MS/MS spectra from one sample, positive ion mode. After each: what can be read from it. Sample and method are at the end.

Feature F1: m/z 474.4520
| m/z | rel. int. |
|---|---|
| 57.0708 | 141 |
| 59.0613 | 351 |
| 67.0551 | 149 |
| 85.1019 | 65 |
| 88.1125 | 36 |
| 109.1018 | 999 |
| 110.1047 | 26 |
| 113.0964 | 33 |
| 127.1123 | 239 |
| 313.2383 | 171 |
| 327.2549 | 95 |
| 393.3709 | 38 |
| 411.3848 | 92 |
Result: C28H60NO4+; most likely C28H56O4 as [M+NH4]+. No structure assigned. (p = 0.97). Retention time: 4.3 min.

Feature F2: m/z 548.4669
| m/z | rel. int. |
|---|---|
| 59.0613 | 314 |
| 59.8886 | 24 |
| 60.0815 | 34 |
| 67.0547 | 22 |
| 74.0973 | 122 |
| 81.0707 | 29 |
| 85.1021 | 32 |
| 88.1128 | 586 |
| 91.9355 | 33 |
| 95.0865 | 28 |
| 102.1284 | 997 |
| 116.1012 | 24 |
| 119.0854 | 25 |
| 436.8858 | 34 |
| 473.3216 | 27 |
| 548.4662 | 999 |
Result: The ion is C32H63NNaO4+. Another ion of the same compound would help confirm this. (p = 0.93). Retention time: 4.5 min.

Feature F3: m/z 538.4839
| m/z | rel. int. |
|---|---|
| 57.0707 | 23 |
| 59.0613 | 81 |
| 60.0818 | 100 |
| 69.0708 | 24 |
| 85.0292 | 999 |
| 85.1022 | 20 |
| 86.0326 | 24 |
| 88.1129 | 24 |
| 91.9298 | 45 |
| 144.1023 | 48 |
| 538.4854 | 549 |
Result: The ion is C33H64NO4+. Class: Fatty Acyls. (p = 0.98). Retention time: 5.1 min.

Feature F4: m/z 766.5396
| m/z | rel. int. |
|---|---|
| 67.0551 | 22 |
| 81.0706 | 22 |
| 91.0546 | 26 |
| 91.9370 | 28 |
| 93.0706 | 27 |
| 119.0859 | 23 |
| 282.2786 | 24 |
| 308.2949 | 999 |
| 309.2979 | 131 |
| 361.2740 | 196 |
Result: The ion is C43H77NO8P+. Class: Glycerophospholipids. (p = 0.95). Retention time: 5.1 min.

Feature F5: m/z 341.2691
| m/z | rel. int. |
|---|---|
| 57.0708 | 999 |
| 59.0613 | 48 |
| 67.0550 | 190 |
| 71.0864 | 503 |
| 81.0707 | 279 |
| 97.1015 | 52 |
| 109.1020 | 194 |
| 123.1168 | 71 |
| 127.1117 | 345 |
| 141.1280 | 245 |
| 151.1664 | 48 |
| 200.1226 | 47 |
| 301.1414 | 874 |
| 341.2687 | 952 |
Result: The ion is C20H37O4+. May be an in-source fragment. (p = 0.99). Retention time: 5.2 min.

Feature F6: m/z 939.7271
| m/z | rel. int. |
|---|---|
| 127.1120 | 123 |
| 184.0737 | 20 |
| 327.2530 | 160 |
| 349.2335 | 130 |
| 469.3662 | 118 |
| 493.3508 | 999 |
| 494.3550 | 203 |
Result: Not annotated. Retention time: 5.4 min.

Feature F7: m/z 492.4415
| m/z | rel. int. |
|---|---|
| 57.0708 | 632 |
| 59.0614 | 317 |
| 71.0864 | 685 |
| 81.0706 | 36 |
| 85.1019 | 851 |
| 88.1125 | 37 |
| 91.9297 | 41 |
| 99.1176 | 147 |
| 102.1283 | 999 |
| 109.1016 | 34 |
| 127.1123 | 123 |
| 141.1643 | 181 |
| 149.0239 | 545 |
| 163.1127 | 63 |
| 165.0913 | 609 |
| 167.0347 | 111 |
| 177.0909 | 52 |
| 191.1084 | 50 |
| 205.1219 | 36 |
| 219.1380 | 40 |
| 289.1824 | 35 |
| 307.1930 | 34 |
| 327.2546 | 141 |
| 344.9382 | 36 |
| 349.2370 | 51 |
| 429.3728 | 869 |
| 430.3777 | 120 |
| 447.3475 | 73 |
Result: The ion is C31H58NO3+. (p = 0.95). Retention time: 5.4 min.

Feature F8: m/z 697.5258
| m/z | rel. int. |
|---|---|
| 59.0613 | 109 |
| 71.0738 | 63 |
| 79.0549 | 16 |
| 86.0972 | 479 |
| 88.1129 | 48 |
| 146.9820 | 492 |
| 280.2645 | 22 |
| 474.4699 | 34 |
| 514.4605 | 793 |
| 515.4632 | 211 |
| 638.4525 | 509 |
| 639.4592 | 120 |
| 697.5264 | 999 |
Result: The ion is C37H75N2NaO6P+. Class: Sphingolipids. (p = 0.99). Retention time: 5.4 min.

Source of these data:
Organism or sample type: Homo sapiens
Study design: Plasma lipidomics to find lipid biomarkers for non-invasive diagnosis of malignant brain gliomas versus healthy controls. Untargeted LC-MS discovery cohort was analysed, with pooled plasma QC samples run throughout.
Extract: chloroform/methanol (2:1)
Material: plasma
Title: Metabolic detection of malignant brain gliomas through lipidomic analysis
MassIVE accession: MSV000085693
